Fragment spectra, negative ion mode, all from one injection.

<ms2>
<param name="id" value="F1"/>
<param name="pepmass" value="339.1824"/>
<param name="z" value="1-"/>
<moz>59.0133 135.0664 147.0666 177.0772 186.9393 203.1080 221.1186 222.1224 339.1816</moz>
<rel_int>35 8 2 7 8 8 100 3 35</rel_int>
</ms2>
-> Likely formula C18H28O6 ([M-H]-, ion C18H27O6-).
Chance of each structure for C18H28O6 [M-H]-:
- CC(C)(C)c1cc(CCC(=O)OCC(CO)(CO)CO)ccc1O (in silico) (0.20)
- none of these (0.80)
Peaks:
- 339.1816 C18H27O6- (precursor)
- 221.1186 C13H17O3-
- 203.1080 C13H15O2-
- 177.0772 C7H13O5-
- 135.0664 C5H11O4-
- 59.0133 C2H3O2-

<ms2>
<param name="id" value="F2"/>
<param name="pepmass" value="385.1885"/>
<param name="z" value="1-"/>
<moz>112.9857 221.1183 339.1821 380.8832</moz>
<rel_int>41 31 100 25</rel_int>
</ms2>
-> The ion is C19H29O8-. Another ion of the same compound would help confirm this.
Peaks:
- 339.1821 C18H27O6- (loss of CH2O2)
- 221.1183 C13H17O3-

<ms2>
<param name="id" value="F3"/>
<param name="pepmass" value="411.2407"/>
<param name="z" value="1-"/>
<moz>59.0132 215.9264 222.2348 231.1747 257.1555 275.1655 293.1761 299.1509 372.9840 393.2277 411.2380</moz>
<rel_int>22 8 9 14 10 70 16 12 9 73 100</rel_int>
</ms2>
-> Likely formula C22H36O7 ([M-H]-, ion C22H35O7-).
Peaks:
- 411.2380 C22H35O7- (precursor)
- 393.2277 C22H33O6- (loss of H2O)
- 299.1509 C15H23O6-
- 293.1761 C17H25O4-
- 275.1655 C17H23O3-
- 59.0132 C2H3O2-

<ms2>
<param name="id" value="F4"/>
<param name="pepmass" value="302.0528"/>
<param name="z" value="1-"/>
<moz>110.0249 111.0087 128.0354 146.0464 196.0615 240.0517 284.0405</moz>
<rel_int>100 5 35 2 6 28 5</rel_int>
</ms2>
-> Likely formula C11H13NO9 ([M-H]-, ion C11H12NO9-). Class: Carboxylic acids and derivatives.
Chance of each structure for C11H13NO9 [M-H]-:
- O=C(O)CCC(C(=O)O)N1C(=O)CC(O)(CC(=O)O)C1=O (0.12)
- O=C(O)C=C(CC(=O)NC(CCC(=O)O)C(=O)O)C(=O)O (in silico) (0.11)
- none of these (0.77)
Peaks:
- 284.0405 C11H10NO8- (loss of H2O)
- 240.0517 C10H10NO6- (loss of CH2O3)
- 196.0615 C9H10NO4-
- 128.0354 C5H6NO3-
- 111.0087 C5H3O3-
- 110.0249 C5H4NO2-

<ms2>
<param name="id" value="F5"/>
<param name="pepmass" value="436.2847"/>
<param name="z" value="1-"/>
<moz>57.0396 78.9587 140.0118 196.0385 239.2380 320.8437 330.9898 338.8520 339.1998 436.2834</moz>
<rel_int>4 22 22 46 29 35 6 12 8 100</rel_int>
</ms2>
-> The ion is C21H43NO6P-. Class: Glycerophospholipids.
Peaks:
- 436.2834 C21H43NO6P- (precursor)
- 239.2380 C16H31O-
- 196.0385 C5H11NO5P-
- 140.0118 C2H7NO4P-
- 78.9587 O3P-

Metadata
Organism or sample type: Homo sapiens
Instrument: Thermo Q Exactive Orbitrap
Sample metadata: strain: LNCaP AI; extract: butanol-methanol (1:1); material: LNCaP AI cells; method: negative polarity, reversed-phase C18; chromatography: Reversed phase; Acquity CSH C18 (100 x 2.1mm, 1.7um)
Data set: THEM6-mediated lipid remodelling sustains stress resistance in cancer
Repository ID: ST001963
